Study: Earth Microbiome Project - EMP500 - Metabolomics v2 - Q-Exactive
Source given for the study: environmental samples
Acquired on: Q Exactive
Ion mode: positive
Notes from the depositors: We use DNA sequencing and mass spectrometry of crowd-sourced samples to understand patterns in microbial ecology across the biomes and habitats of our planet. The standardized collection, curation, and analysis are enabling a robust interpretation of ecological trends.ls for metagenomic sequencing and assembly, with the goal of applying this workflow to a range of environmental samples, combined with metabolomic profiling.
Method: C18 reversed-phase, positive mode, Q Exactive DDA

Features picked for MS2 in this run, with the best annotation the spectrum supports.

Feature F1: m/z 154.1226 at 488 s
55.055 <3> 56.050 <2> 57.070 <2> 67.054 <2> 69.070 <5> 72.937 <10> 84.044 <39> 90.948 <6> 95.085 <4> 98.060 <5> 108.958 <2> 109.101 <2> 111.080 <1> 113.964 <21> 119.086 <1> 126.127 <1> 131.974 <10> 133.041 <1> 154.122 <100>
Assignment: Composition C9H16NO+; not identified further. Confidence 0.99.
Assigned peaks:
- 154.122 = C9H16NO+ (precursor)
- 109.101 = C8H13+ loss of CH3NO
- 98.060 = C5H8NO+ loss of C4H8
- 95.085 = C7H11+ loss of C2H5NO
- 84.044 = C4H6NO+ loss of C5H10
- 69.070 = C5H9+ loss of C4H7NO
- 67.054 = C5H7+ loss of C4H9NO
- 57.070 = C4H9+ loss of C5H7NO
- 55.055 = C4H7+ loss of C5H9NO

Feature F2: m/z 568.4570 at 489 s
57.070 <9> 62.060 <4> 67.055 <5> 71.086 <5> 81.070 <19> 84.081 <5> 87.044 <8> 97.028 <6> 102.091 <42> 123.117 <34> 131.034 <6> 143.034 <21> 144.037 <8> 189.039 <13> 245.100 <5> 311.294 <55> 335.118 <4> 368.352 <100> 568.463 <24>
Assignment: Composition C33H62NO6+; not identified further. Confidence 0.99.
Assigned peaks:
- 568.463 = C33H62NO6+ (precursor)
- 368.352 = C23H46NO2+
- 311.294 = C20H39O2+
- 189.039 = C7H9O6+
- 143.034 = C6H7O4+
- 131.034 = C5H7O4+
- 123.117 = C9H15+
- 102.091 = C5H12NO+
- 97.028 = C5H5O2+
- 87.044 = C4H7O2+
- 84.081 = C5H10N+
- 81.070 = C6H9+
- 71.086 = C5H11+
- 67.055 = C5H7+
- 62.060 = C2H8NO+
- 57.070 = C4H9+

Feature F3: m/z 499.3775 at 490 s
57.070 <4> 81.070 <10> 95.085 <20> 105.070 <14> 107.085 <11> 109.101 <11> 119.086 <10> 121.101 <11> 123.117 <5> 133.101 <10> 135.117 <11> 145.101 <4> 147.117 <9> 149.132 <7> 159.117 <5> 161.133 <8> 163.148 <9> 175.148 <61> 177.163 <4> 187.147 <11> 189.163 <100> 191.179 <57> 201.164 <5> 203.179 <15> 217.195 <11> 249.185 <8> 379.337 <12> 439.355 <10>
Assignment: Composition C32H51O4+; not identified further. Class: Prenol lipids. Confidence 1.00.
Assigned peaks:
- 439.355 = C30H47O2+ loss of C2H4O2
- 249.185 = C16H25O2+
- 217.195 = C16H25+
- 203.179 = C15H23+
- 201.164 = C15H21+
- 191.179 = C14H23+
- 189.163 = C14H21+
- 187.147 = C14H19+
- 177.163 = C13H21+
- 175.148 = C13H19+
- 163.148 = C12H19+
- 161.133 = C12H17+
- 159.117 = C12H15+
- 149.132 = C11H17+
- 147.117 = C11H15+
- 145.101 = C11H13+
- 135.117 = C10H15+
- 133.101 = C10H13+
- 123.117 = C9H15+
- 121.101 = C9H13+
- 119.086 = C9H11+
- 109.101 = C8H13+
- 107.085 = C8H11+
- 105.070 = C8H9+
- 95.085 = C7H11+
- 81.070 = C6H9+
- 57.070 = C4H9+

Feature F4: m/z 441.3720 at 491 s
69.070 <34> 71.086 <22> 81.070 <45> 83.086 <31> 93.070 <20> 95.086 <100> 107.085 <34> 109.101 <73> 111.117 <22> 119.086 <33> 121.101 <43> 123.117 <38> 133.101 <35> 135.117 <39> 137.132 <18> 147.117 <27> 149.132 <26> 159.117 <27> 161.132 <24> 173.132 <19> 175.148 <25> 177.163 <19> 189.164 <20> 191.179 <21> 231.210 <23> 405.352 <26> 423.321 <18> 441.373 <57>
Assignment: Composition C30H49O2+; not identified further. Class: Prenol lipids. Confidence 1.00.
Assigned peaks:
- 441.373 = C30H49O2+ (precursor)
- 405.352 = C30H45+ loss of 2 H2O
- 231.210 = C17H27+
- 191.179 = C14H23+
- 189.164 = C14H21+
- 177.163 = C13H21+
- 175.148 = C13H19+
- 173.132 = C13H17+
- 161.132 = C12H17+
- 159.117 = C12H15+
- 149.132 = C11H17+
- 147.117 = C11H15+
- 137.132 = C10H17+
- 135.117 = C10H15+
- 133.101 = C10H13+
- 123.117 = C9H15+
- 121.101 = C9H13+
- 119.086 = C9H11+
- 111.117 = C8H15+
- 109.101 = C8H13+
- 107.085 = C8H11+
- 95.086 = C7H11+
- 93.070 = C7H9+
- 83.086 = C6H11+
- 81.070 = C6H9+
- 71.086 = C5H11+
- 69.070 = C5H9+

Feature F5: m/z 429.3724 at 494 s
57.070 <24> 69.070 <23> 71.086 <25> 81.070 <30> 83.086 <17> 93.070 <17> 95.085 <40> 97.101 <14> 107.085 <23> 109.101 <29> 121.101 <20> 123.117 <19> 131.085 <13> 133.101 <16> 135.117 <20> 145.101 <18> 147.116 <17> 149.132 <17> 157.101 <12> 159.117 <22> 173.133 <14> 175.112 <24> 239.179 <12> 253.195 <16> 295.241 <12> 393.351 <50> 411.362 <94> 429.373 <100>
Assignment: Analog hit: cholestan-6-oxo-3,5-diol (LMST01010126) | CC(C)CCCC(C)C1CCC2C3CC(=O)C4(O)CC(O)CCC4(C)C3CCC12C | [M+H-H2O]+ | delta +28.0313 | +C2H4. Ion formula C29H49O2+. Treat the relationship as a lead only.
Assigned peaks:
- 429.373 = C29H49O2+ (precursor)
- 411.362 = C29H47O+ loss of H2O
- 393.351 = C29H45+ loss of 2 H2O
- 175.112 = C12H15O+
- 173.133 = C13H17+
- 159.117 = C12H15+
- 157.101 = C12H13+
- 149.132 = C11H17+
- 147.116 = C11H15+
- 145.101 = C11H13+
- 135.117 = C10H15+
- 133.101 = C10H13+
- 131.085 = C10H11+
- 123.117 = C9H15+
- 121.101 = C9H13+
- 109.101 = C8H13+
- 107.085 = C8H11+
- 97.101 = C7H13+
- 95.085 = C7H11+
- 93.070 = C7H9+
- 83.086 = C6H11+
- 81.070 = C6H9+
- 71.086 = C5H11+
- 69.070 = C5H9+
- 57.070 = C4H9+

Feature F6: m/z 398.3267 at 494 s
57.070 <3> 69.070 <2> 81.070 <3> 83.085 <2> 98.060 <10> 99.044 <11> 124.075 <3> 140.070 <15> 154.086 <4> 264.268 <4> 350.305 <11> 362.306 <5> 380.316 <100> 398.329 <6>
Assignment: Composition C23H44NO4+; not identified further. Confidence 0.99.
Assigned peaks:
- 398.329 = C23H44NO4+ (precursor)
- 380.316 = C23H42NO3+ loss of H2O
- 362.306 = C23H40NO2+ loss of 2 H2O
- 350.305 = C22H40NO2+ loss of CH4O2
- 264.268 = C18H34N+
- 140.070 = C7H10NO2+
- 99.044 = C5H7O2+
- 98.060 = C5H8NO+

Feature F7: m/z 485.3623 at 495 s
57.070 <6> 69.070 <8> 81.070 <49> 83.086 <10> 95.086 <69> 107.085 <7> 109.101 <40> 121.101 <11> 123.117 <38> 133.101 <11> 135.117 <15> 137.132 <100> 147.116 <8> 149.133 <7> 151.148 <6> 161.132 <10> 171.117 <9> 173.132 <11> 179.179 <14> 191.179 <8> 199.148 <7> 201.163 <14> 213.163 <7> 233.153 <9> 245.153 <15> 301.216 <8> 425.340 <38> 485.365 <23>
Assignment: Level 3: related to the [M+H-H2O]+ ion of Betulinic Acid, C=C(C)C1CCC2(C(=O)O)CCC3(C)C(CCC4C5(C)CCC(O)C(C)(C)C5CCC43C)C12, with +CH2O2 (+46.0055 Da). That gives C31H49O4+. The scaffold is a hypothesis.
Assigned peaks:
- 485.365 = C31H49O4+ (precursor)
- 301.216 = C20H29O2+
- 245.153 = C16H21O2+
- 233.153 = C15H21O2+
- 213.163 = C16H21+
- 201.163 = C15H21+
- 199.148 = C15H19+
- 179.179 = C13H23+
- 173.132 = C13H17+
- 171.117 = C13H15+
- 161.132 = C12H17+
- 151.148 = C11H19+
- 149.133 = C11H17+
- 147.116 = C11H15+
- 137.132 = C10H17+
- 135.117 = C10H15+
- 133.101 = C10H13+
- 123.117 = C9H15+
- 121.101 = C9H13+
- 109.101 = C8H13+
- 107.085 = C8H11+
- 95.086 = C7H11+
- 83.086 = C6H11+
- 81.070 = C6H9+
- 69.070 = C5H9+
- 57.070 = C4H9+

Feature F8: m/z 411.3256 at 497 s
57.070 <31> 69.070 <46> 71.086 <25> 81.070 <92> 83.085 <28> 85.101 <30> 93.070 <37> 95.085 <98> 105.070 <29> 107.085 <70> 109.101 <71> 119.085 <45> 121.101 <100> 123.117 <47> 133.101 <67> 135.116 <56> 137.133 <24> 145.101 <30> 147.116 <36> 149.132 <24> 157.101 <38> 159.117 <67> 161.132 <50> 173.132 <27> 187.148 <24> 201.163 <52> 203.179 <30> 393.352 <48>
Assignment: Composition C28H43O2+; not identified further. Confidence 1.00.
Assigned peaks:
- 203.179 = C15H23+
- 201.163 = C15H21+
- 187.148 = C14H19+
- 173.132 = C13H17+
- 161.132 = C12H17+
- 159.117 = C12H15+
- 157.101 = C12H13+
- 149.132 = C11H17+
- 147.116 = C11H15+
- 145.101 = C11H13+
- 137.133 = C10H17+
- 135.116 = C10H15+
- 133.101 = C10H13+
- 123.117 = C9H15+
- 121.101 = C9H13+
- 119.085 = C9H11+
- 109.101 = C8H13+
- 107.085 = C8H11+
- 105.070 = C8H9+
- 95.085 = C7H11+
- 93.070 = C7H9+
- 85.101 = C6H13+
- 83.085 = C6H11+
- 81.070 = C6H9+
- 71.086 = C5H11+
- 69.070 = C5H9+
- 57.070 = C4H9+

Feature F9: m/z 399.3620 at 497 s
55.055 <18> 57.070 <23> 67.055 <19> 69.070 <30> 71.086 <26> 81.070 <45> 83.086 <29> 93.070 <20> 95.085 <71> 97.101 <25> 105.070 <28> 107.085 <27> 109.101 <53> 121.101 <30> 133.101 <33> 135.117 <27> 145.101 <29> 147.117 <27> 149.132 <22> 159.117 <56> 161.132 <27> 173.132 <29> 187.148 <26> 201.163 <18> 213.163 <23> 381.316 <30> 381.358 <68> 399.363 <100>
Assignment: Composition C28H47O+; not identified further. Class: Steroids and steroid derivatives. Confidence 1.00.
Assigned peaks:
- 399.363 = C28H47O+ (precursor)
- 213.163 = C16H21+
- 201.163 = C15H21+
- 187.148 = C14H19+
- 173.132 = C13H17+
- 161.132 = C12H17+
- 159.117 = C12H15+
- 149.132 = C11H17+
- 147.117 = C11H15+
- 145.101 = C11H13+
- 135.117 = C10H15+
- 133.101 = C10H13+
- 121.101 = C9H13+
- 109.101 = C8H13+
- 107.085 = C8H11+
- 105.070 = C8H9+
- 97.101 = C7H13+
- 95.085 = C7H11+
- 93.070 = C7H9+
- 83.086 = C6H11+
- 81.070 = C6H9+
- 71.086 = C5H11+
- 69.070 = C5H9+
- 67.055 = C5H7+
- 57.070 = C4H9+
- 55.055 = C4H7+

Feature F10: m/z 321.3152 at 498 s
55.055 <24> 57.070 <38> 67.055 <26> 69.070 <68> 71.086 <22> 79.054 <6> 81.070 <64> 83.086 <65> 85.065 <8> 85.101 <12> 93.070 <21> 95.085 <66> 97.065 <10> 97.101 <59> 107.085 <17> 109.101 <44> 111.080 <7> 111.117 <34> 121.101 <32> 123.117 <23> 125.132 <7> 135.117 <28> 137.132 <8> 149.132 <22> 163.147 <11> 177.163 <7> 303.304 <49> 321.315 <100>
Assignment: Composition C22H41O+; not identified further. Confidence 1.00.
Assigned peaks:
- 321.315 = C22H41O+ (precursor)
- 303.304 = C22H39+ loss of H2O
- 177.163 = C13H21+
- 163.147 = C12H19+
- 149.132 = C11H17+
- 137.132 = C10H17+
- 135.117 = C10H15+
- 125.132 = C9H17+
- 123.117 = C9H15+
- 121.101 = C9H13+
- 111.117 = C8H15+
- 111.080 = C7H11O+
- 109.101 = C8H13+
- 107.085 = C8H11+
- 97.101 = C7H13+
- 97.065 = C6H9O+
- 95.085 = C7H11+
- 93.070 = C7H9+
- 85.101 = C6H13+
- 85.065 = C5H9O+
- 83.086 = C6H11+
- 81.070 = C6H9+
- 79.054 = C6H7+
- 71.086 = C5H11+
- 69.070 = C5H9+
- 67.055 = C5H7+
- 57.070 = C4H9+
- 55.055 = C4H7+

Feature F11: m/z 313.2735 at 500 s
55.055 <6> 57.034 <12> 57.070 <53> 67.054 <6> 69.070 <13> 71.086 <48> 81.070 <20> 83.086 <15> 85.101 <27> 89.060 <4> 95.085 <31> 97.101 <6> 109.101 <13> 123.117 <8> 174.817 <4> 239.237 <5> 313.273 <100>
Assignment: Composition C19H37O3+; not identified further. Confidence 1.00.
Assigned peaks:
- 313.273 = C19H37O3+ (precursor)
- 239.237 = C16H31O+ loss of C3H6O2
- 123.117 = C9H15+
- 109.101 = C8H13+
- 97.101 = C7H13+
- 95.085 = C7H11+
- 85.101 = C6H13+
- 83.086 = C6H11+
- 81.070 = C6H9+
- 71.086 = C5H11+
- 69.070 = C5H9+
- 67.054 = C5H7+
- 57.070 = C4H9+
- 57.034 = C3H5O+
- 55.055 = C4H7+

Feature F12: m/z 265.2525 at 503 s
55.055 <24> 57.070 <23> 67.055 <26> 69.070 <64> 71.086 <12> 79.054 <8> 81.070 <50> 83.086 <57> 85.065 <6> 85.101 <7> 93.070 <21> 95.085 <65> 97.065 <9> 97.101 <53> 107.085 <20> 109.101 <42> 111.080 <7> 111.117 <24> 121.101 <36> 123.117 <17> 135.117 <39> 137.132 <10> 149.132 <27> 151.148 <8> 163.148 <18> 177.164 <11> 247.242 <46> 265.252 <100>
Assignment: C18H34O2, seen as [M+H-H2O]+: FA 18:1.
Assigned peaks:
- 265.252 = C18H33O+ (precursor)
- 247.242 = C18H31+ loss of H2O
- 177.164 = C13H21+ loss of C5H12O
- 163.148 = C12H19+
- 151.148 = C11H19+
- 149.132 = C11H17+
- 137.132 = C10H17+
- 135.117 = C10H15+
- 123.117 = C9H15+
- 121.101 = C9H13+
- 111.117 = C8H15+
- 111.080 = C7H11O+
- 109.101 = C8H13+
- 107.085 = C8H11+
- 97.101 = C7H13+
- 97.065 = C6H9O+
- 95.085 = C7H11+
- 93.070 = C7H9+
- 85.101 = C6H13+
- 85.065 = C5H9O+
- 83.086 = C6H11+
- 81.070 = C6H9+
- 79.054 = C6H7+
- 71.086 = C5H11+
- 69.070 = C5H9+
- 67.055 = C5H7+
- 57.070 = C4H9+
- 55.055 = C4H7+

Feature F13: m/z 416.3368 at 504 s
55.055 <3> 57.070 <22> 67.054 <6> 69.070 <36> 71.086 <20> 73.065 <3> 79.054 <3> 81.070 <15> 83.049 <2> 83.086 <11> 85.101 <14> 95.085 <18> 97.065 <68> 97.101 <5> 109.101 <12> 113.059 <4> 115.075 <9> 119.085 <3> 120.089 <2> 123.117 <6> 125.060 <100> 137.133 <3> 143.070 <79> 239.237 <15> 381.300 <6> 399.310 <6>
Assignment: Composition C23H46NO5+; not identified further. Confidence 1.00.
Assigned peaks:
- 399.310 = C23H43O5+ loss of NH3
- 381.300 = C23H41O4+ loss of H2O + NH3
- 239.237 = C16H31O+
- 143.070 = C7H11O3+
- 125.060 = C7H9O2+
- 123.117 = C9H15+
- 115.075 = C6H11O2+
- 109.101 = C8H13+
- 97.101 = C7H13+
- 97.065 = C6H9O+
- 95.085 = C7H11+
- 85.101 = C6H13+
- 83.086 = C6H11+
- 81.070 = C6H9+
- 71.086 = C5H11+
- 69.070 = C5H9+
- 67.054 = C5H7+
- 57.070 = C4H9+

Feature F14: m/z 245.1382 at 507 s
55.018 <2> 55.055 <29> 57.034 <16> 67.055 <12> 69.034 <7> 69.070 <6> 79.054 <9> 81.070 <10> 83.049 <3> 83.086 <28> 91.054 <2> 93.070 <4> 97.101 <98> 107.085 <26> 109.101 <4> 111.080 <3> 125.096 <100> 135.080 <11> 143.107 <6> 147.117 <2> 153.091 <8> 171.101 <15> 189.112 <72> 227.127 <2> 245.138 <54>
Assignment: Composition C12H21O5+; not identified further. Confidence 1.00.
Assigned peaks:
- 245.138 = C12H21O5+ (precursor)
- 189.112 = C9H17O4+ loss of C3H4O
- 171.101 = C9H15O3+ loss of C3H6O2
- 153.091 = C9H13O2+ loss of C3H8O3
- 143.107 = C8H15O2+
- 135.080 = C9H11O+
- 125.096 = C8H13O+
- 107.085 = C8H11+
- 97.101 = C7H13+
- 93.070 = C7H9+
- 83.086 = C6H11+
- 81.070 = C6H9+
- 79.054 = C6H7+
- 69.070 = C5H9+
- 69.034 = C4H5O+
- 67.055 = C5H7+
- 57.034 = C3H5O+
- 55.055 = C4H7+

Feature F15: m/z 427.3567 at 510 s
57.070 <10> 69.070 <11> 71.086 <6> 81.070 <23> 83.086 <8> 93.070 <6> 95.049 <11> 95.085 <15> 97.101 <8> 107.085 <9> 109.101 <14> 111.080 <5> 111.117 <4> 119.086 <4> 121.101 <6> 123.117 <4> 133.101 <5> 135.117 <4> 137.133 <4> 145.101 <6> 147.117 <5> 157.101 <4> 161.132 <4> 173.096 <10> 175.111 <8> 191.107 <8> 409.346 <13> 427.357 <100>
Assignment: Composition C29H47O2+; not identified further. Confidence 0.98.
Ranked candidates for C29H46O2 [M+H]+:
- 0.07 CCC(CCC(C)C1CCC2(C)C1CCC1C2CC(=O)C2=CC(=O)CCC21C)C(C)C
- 0.06 CCC(CCC(C)C1CCC2C3=CC(=O)C4CC(=O)CCC4(C)C3CCC21C)C(C)C (in silico)
- 0.87 none of these
Assigned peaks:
- 427.357 = C29H47O2+ (precursor)
- 409.346 = C29H45O+ loss of H2O
- 191.107 = C12H15O2+
- 175.111 = C12H15O+
- 173.096 = C12H13O+
- 161.132 = C12H17+
- 157.101 = C12H13+
- 147.117 = C11H15+
- 145.101 = C11H13+
- 137.133 = C10H17+
- 135.117 = C10H15+
- 133.101 = C10H13+
- 123.117 = C9H15+
- 121.101 = C9H13+
- 119.086 = C9H11+
- 111.117 = C8H15+
- 111.080 = C7H11O+
- 109.101 = C8H13+
- 107.085 = C8H11+
- 97.101 = C7H13+
- 95.085 = C7H11+
- 95.049 = C6H7O+
- 93.070 = C7H9+
- 83.086 = C6H11+
- 81.070 = C6H9+
- 71.086 = C5H11+
- 69.070 = C5H9+
- 57.070 = C4H9+

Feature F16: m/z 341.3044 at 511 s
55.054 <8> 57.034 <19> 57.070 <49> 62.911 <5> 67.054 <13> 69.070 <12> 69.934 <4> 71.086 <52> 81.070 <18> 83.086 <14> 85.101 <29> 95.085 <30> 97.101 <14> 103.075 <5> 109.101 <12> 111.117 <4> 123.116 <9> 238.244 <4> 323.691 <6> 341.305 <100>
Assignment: Composition C21H41O3+; not identified further. Class: Glycerolipids. Confidence 1.00.
Assigned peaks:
- 341.305 = C21H41O3+ (precursor)
- 123.116 = C9H15+
- 111.117 = C8H15+
- 109.101 = C8H13+
- 103.075 = C5H11O2+
- 97.101 = C7H13+
- 95.085 = C7H11+
- 85.101 = C6H13+
- 83.086 = C6H11+
- 81.070 = C6H9+
- 71.086 = C5H11+
- 69.070 = C5H9+
- 67.054 = C5H7+
- 57.070 = C4H9+
- 57.034 = C3H5O+
- 55.054 = C4H7+

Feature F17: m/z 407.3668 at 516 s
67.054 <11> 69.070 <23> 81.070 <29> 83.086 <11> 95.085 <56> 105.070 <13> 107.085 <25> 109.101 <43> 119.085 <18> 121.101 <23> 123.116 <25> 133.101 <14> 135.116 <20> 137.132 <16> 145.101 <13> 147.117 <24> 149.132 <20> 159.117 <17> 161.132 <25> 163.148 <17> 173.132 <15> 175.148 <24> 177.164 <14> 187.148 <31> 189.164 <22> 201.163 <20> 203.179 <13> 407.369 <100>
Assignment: Composition C30H47+; not identified further. Confidence 0.97.
Assigned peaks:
- 407.369 = C30H47+ (precursor)
- 203.179 = C15H23+
- 189.164 = C14H21+
- 187.148 = C14H19+
- 177.164 = C13H21+
- 175.148 = C13H19+
- 173.132 = C13H17+
- 163.148 = C12H19+
- 161.132 = C12H17+
- 159.117 = C12H15+
- 149.132 = C11H17+
- 147.117 = C11H15+
- 145.101 = C11H13+
- 137.132 = C10H17+
- 135.116 = C10H15+
- 133.101 = C10H13+
- 123.116 = C9H15+
- 121.101 = C9H13+
- 119.085 = C9H11+
- 109.101 = C8H13+
- 107.085 = C8H11+
- 105.070 = C8H9+
- 95.085 = C7H11+
- 83.086 = C6H11+
- 81.070 = C6H9+
- 69.070 = C5H9+
- 67.054 = C5H7+

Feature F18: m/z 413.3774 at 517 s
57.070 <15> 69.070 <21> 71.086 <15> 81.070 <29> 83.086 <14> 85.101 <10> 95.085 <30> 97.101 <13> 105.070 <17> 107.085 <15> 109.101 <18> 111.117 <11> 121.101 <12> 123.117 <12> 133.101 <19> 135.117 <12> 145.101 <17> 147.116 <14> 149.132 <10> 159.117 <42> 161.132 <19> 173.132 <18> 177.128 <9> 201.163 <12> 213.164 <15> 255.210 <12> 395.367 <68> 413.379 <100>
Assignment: Composition C29H49O+; not identified further. Confidence 1.00.
Assigned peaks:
- 413.379 = C29H49O+ (precursor)
- 395.367 = C29H47+ loss of H2O
- 255.210 = C19H27+
- 213.164 = C16H21+
- 201.163 = C15H21+
- 177.128 = C12H17O+
- 173.132 = C13H17+
- 161.132 = C12H17+
- 159.117 = C12H15+
- 149.132 = C11H17+
- 147.116 = C11H15+
- 145.101 = C11H13+
- 135.117 = C10H15+
- 133.101 = C10H13+
- 123.117 = C9H15+
- 121.101 = C9H13+
- 111.117 = C8H15+
- 109.101 = C8H13+
- 107.085 = C8H11+
- 105.070 = C8H9+
- 97.101 = C7H13+
- 95.085 = C7H11+
- 85.101 = C6H13+
- 83.086 = C6H11+
- 81.070 = C6H9+
- 71.086 = C5H11+
- 69.070 = C5H9+
- 57.070 = C4H9+

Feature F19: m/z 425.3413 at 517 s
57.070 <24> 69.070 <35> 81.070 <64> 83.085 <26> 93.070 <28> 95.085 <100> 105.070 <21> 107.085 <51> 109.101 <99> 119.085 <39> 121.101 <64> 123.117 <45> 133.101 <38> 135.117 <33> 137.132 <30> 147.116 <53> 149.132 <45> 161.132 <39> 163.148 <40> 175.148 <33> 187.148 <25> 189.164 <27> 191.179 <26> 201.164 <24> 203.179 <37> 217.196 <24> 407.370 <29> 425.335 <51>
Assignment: Precursor ion composition C29H45O2+; no structure assigned.
Assigned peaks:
- 217.196 = C16H25+
- 203.179 = C15H23+
- 201.164 = C15H21+
- 191.179 = C14H23+
- 189.164 = C14H21+
- 187.148 = C14H19+
- 175.148 = C13H19+
- 163.148 = C12H19+
- 161.132 = C12H17+
- 149.132 = C11H17+
- 147.116 = C11H15+
- 137.132 = C10H17+
- 135.117 = C10H15+
- 133.101 = C10H13+
- 123.117 = C9H15+
- 121.101 = C9H13+
- 119.085 = C9H11+
- 109.101 = C8H13+
- 107.085 = C8H11+
- 105.070 = C8H9+
- 95.085 = C7H11+
- 93.070 = C7H9+
- 83.085 = C6H11+
- 81.070 = C6H9+
- 69.070 = C5H9+
- 57.070 = C4H9+

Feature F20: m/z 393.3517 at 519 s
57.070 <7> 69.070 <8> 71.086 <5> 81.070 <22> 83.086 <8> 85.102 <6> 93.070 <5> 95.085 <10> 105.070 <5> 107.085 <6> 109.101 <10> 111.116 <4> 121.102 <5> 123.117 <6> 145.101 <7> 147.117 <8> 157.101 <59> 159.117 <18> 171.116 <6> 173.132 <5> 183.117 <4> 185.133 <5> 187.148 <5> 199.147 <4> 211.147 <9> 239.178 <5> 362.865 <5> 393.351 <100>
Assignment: Composition C29H45+; not identified further. Another ion of the same compound would help confirm this. Confidence 0.92.
Assigned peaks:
- 393.351 = C29H45+ (precursor)
- 239.178 = C18H23+
- 211.147 = C16H19+
- 199.147 = C15H19+
- 187.148 = C14H19+
- 185.133 = C14H17+
- 183.117 = C14H15+
- 173.132 = C13H17+
- 171.116 = C13H15+
- 159.117 = C12H15+
- 157.101 = C12H13+
- 147.117 = C11H15+
- 145.101 = C11H13+
- 123.117 = C9H15+
- 121.102 = C9H13+
- 111.116 = C8H15+
- 109.101 = C8H13+
- 107.085 = C8H11+
- 105.070 = C8H9+
- 95.085 = C7H11+
- 93.070 = C7H9+
- 85.102 = C6H13+
- 83.086 = C6H11+
- 81.070 = C6H9+
- 71.086 = C5H11+
- 69.070 = C5H9+
- 57.070 = C4H9+

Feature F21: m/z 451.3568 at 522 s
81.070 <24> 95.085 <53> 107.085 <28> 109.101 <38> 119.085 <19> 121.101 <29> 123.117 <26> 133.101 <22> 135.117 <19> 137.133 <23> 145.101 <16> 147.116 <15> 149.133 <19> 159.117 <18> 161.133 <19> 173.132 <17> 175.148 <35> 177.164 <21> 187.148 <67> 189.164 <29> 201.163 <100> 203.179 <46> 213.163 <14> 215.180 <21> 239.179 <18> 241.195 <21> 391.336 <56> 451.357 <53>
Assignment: methyl betulonate, C31H48O3, [M+H-H2O]+, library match (level 2). SMILES C=C(C)C1CCC2(C(=O)OC)CCC3(C)C(CCC4C5(C)CCC(=O)C(C)(C)C5CCC43C)C12.
Assigned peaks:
- 451.357 = C31H47O2+ (precursor)
- 391.336 = C29H43+ loss of C2H4O2
- 241.195 = C18H25+
- 239.179 = C18H23+
- 215.180 = C16H23+
- 213.163 = C16H21+
- 203.179 = C15H23+
- 201.163 = C15H21+
- 189.164 = C14H21+
- 187.148 = C14H19+
- 177.164 = C13H21+
- 175.148 = C13H19+
- 173.132 = C13H17+
- 161.133 = C12H17+
- 159.117 = C12H15+
- 149.133 = C11H17+
- 147.116 = C11H15+
- 145.101 = C11H13+
- 137.133 = C10H17+
- 135.117 = C10H15+
- 133.101 = C10H13+
- 123.117 = C9H15+
- 121.101 = C9H13+
- 119.085 = C9H11+
- 109.101 = C8H13+
- 107.085 = C8H11+
- 95.085 = C7H11+
- 81.070 = C6H9+

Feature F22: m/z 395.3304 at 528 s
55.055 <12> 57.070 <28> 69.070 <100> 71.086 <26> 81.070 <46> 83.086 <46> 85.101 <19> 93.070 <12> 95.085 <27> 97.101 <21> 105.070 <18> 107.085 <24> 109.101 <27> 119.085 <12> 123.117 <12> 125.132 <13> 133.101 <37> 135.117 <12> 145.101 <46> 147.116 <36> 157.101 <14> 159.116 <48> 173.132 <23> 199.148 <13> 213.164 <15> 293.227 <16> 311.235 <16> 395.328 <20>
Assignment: Composition C28H43O+; not identified further. Confidence 1.00.
Assigned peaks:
- 395.328 = C28H43O+ (precursor)
- 293.227 = C22H29+
- 213.164 = C16H21+
- 199.148 = C15H19+
- 173.132 = C13H17+
- 159.116 = C12H15+
- 157.101 = C12H13+
- 147.116 = C11H15+
- 145.101 = C11H13+
- 135.117 = C10H15+
- 133.101 = C10H13+
- 125.132 = C9H17+
- 123.117 = C9H15+
- 119.085 = C9H11+
- 109.101 = C8H13+
- 107.085 = C8H11+
- 105.070 = C8H9+
- 97.101 = C7H13+
- 95.085 = C7H11+
- 93.070 = C7H9+
- 85.101 = C6H13+
- 83.086 = C6H11+
- 81.070 = C6H9+
- 71.086 = C5H11+
- 69.070 = C5H9+
- 57.070 = C4H9+
- 55.055 = C4H7+
